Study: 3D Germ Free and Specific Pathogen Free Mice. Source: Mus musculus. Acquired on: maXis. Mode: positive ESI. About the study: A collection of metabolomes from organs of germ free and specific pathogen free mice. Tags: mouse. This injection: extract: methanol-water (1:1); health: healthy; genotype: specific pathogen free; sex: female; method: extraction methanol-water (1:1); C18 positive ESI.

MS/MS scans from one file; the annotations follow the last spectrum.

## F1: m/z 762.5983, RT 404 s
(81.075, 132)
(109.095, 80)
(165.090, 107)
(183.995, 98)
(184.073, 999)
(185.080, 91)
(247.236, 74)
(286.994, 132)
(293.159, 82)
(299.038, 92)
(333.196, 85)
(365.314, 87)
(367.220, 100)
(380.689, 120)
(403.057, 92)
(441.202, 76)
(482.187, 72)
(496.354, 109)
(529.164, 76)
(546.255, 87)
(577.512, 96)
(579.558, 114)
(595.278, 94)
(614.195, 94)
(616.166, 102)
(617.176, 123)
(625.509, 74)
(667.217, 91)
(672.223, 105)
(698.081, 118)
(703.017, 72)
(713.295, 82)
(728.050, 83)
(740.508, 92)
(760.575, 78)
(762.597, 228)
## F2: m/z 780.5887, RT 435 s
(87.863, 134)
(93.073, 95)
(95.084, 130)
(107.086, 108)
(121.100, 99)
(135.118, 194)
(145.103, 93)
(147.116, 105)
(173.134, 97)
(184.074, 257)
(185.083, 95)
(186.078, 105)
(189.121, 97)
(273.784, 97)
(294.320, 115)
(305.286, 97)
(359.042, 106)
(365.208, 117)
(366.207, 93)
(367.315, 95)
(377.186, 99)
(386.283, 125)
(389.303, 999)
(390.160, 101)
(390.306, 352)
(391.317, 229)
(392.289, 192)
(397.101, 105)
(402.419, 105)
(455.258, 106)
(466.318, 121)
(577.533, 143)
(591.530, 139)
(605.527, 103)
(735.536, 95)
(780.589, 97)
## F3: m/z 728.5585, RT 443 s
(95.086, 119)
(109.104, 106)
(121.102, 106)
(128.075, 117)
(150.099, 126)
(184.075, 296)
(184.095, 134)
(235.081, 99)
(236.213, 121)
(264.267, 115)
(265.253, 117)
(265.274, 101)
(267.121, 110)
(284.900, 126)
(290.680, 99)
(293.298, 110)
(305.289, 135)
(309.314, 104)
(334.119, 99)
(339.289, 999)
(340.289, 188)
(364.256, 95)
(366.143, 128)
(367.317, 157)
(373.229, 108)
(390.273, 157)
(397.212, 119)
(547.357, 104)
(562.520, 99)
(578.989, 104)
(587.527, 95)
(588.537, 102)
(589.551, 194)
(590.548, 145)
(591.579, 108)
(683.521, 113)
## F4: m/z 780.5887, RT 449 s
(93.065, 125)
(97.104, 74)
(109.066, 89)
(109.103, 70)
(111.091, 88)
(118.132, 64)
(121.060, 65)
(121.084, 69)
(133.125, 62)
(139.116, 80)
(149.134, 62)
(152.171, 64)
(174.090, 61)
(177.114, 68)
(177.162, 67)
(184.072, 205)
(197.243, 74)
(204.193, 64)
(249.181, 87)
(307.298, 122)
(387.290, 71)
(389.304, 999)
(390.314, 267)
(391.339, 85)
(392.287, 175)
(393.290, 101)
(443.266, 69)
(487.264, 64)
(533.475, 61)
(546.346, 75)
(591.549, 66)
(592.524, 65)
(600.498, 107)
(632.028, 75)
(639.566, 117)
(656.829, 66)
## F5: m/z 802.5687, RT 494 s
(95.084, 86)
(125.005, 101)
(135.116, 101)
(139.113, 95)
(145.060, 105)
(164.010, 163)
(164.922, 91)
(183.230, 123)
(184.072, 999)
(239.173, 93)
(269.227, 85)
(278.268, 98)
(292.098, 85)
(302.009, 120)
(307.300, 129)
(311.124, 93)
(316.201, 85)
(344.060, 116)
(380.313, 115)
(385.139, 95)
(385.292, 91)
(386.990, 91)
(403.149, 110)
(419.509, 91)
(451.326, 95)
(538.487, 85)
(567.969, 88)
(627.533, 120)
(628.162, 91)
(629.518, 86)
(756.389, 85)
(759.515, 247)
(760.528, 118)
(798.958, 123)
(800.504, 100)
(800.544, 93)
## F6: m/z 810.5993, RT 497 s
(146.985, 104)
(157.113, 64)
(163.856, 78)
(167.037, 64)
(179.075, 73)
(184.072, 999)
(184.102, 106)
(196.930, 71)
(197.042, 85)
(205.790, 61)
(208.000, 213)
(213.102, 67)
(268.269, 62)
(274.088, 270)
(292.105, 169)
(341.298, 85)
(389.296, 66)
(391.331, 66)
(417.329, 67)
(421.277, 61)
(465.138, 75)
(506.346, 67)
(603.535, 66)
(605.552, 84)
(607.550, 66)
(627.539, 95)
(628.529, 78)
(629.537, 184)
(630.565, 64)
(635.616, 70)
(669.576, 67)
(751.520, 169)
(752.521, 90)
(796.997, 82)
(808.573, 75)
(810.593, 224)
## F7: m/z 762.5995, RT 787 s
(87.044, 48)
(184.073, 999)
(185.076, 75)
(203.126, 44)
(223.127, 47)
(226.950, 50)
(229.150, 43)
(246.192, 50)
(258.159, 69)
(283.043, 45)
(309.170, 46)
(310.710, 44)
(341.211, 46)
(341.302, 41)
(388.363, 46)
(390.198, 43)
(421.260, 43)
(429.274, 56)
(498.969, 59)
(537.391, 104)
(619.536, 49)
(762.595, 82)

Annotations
F1 (762.5983): Lipid: PC 34:0 (C42H84NO8P, [M+H]+).
F2 (780.5887): Ion formula C45H83NO7P+; adduct and structure open. Likely class: Glycerophospholipids.
F3 (728.5585): Ion formula C41H79NO7P+; adduct and structure open. Likely class: Glycerophospholipids. Confidence 0.97.
F4 (780.5887): Ion formula C45H83NO7P+; adduct and structure open. Likely class: Glycerophospholipids.
F5 (802.5687): Fragment formulas: 760.528 C44H75NO7P+, 627.533 C41H71O4+, 307.300 C21H39O+. The ion is best explained as C47H81NO7P+.
F6 (810.5993): Fragment formulas: 752.521 C42H75NO8P+, 605.552 C39H73O4+, 208.000 C5H7NO6P+, 146.985 C4H4O4P+. Ion formula C46H85NO8P+; adduct and structure open. Likely class: Glycerophospholipids. Confidence 0.95.
F7 (762.5995): Main product ions: 537.391 C28H58O7P+, 309.170 C17H25O5+, 87.044 C4H7O2+. Lipid: PC 34:0 (C42H84NO8P, [M+H]+).
